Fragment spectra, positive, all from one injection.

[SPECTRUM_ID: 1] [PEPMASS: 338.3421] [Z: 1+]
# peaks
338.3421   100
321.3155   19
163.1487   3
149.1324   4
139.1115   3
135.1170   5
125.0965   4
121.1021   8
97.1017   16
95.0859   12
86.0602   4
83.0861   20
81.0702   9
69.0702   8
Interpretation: Tentative: FA 22:1 amide (C22H43NO, [M+H]+). (fatty acid amide). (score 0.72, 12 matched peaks). Retention 1224 s.
Annotated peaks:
  69.0702 C5H9+
  81.0702 C6H9+
  83.0861 C6H11+
  95.0859 C7H11+
  97.1017 C7H13+
  121.1021 C9H13+
  125.0965 C8H13O+
  135.1170 C10H15+
  139.1115 C9H15O+ (C13H29N lost)
  149.1324 C11H17+ (C11H27NO lost)
  163.1487 C12H19+ (C10H25NO lost)
  321.3155 C22H41O+ (NH3 lost)
  338.3421 precursor

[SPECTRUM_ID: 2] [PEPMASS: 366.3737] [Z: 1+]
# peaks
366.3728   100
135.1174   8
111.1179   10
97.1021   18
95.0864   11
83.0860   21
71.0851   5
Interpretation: The ion is C24H48NO+. Confidence 0.97. Retention 1221 s.
Annotated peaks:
  71.0851 C5H11+
  83.0860 C6H11+
  95.0864 C7H11+
  97.1021 C7H13+
  111.1179 C8H15+
  135.1174 C10H15+
  366.3728 precursor

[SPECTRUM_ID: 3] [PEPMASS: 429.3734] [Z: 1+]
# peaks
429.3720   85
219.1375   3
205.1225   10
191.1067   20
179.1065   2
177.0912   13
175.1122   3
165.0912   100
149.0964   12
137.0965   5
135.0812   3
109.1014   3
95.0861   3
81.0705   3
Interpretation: The ion is C29H49O2+. Likely class: Prenol lipids. Confidence 0.99. Retention 1213 s.
Annotated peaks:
  137.0965 C9H13O+
  149.0964 C10H13O+
  165.0912 C10H13O2+
  177.0912 C11H13O2+
  191.1067 C12H15O2+
  205.1225 C13H17O2+
  429.3720 precursor

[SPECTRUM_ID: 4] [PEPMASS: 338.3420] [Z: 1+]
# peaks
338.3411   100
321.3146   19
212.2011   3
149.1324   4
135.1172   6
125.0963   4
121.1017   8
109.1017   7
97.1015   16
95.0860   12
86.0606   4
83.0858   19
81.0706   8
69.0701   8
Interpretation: C22H43NO, [M+H]+: FA 22:1 amide or an isomer (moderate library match). Double-bond position and branching are not determined. Compound class: fatty acid amide. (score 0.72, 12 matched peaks). Retention 1225 s.
Annotated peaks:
  69.0701 C5H9+
  81.0706 C6H9+
  83.0858 C6H11+
  95.0860 C7H11+
  97.1015 C7H13+
  109.1017 C8H13+
  121.1017 C9H13+
  125.0963 C8H13O+
  135.1172 C10H15+
  149.1324 C11H17+ (C11H27NO lost)
  321.3146 C22H41O+ (NH3 lost)
  338.3411 precursor

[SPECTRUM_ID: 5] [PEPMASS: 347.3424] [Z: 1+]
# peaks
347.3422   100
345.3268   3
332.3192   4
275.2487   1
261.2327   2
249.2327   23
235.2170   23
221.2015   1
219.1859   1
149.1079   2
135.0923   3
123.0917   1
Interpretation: Best ion formula, uncertain: C23H43N2+. Confidence 0.71. Retention 1232 s.
Annotated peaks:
  135.0923 C8H11N2+
  149.1079 C9H13N2+ (C14H30 lost)
  235.2170 C15H27N2+ (C8H16 lost)
  249.2327 C16H29N2+ (C7H14 lost)
  261.2327 C17H29N2+ (C6H14 lost)
  275.2487 C18H31N2+ (C5H12 lost)
  332.3192 C22H40N2+•
  347.3422 precursor

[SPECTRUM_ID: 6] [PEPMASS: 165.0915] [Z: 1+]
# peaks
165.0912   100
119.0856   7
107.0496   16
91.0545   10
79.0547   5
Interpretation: The ion is C10H13O2+. May be an in-source fragment. Confidence 1.00. Retention 1213 s.
Annotated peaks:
  79.0547 C6H7+ (C4H6O2 lost)
  91.0545 C7H7+ (C3H6O2 lost)
  107.0496 C7H7O+ (C3H6O lost)
  119.0856 C9H11+ (CH2O2 lost)
  165.0912 precursor

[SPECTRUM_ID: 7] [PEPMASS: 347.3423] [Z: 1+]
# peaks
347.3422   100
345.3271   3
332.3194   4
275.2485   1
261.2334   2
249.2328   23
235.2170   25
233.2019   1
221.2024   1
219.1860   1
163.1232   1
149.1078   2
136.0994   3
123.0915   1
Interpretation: Best ion formula, uncertain: C23H43N2+. Confidence 0.71. Retention 1235 s.
Annotated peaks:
  136.0994 C8H12N2+•
  149.1078 C9H13N2+ (C14H30 lost)
  235.2170 C15H27N2+ (C8H16 lost)
  249.2328 C16H29N2+ (C7H14 lost)
  261.2334 C17H29N2+ (C6H14 lost)
  275.2485 C18H31N2+ (C5H12 lost)
  332.3194 C22H40N2+•
  347.3422 precursor

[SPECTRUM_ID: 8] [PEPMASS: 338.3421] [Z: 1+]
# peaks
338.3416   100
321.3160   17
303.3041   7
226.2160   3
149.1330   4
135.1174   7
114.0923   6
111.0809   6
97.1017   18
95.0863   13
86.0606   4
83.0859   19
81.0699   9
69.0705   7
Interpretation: Tentative: FA 22:1 amide (C22H43NO, [M+H]+). Class: fatty acid amide. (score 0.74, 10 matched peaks). Retention 1222 s.
Annotated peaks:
  69.0705 C5H9+
  81.0699 C6H9+
  83.0859 C6H11+
  95.0863 C7H11+
  97.1017 C7H13+
  114.0923 C6H12NO+
  135.1174 C10H15+
  149.1330 C11H17+ (C11H27NO lost)
  303.3041 C22H39+ (H2O + NH3 lost)
  321.3160 C22H41O+ (NH3 lost)
  338.3416 precursor

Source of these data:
Species: Orbicella faveolata
MS platform: impact II
Preparation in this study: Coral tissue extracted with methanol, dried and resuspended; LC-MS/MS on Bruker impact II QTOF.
Sample metadata: time: Fall; health: healthy (SCTLD absent); setting: Sand; material: coral tissue extract
Title: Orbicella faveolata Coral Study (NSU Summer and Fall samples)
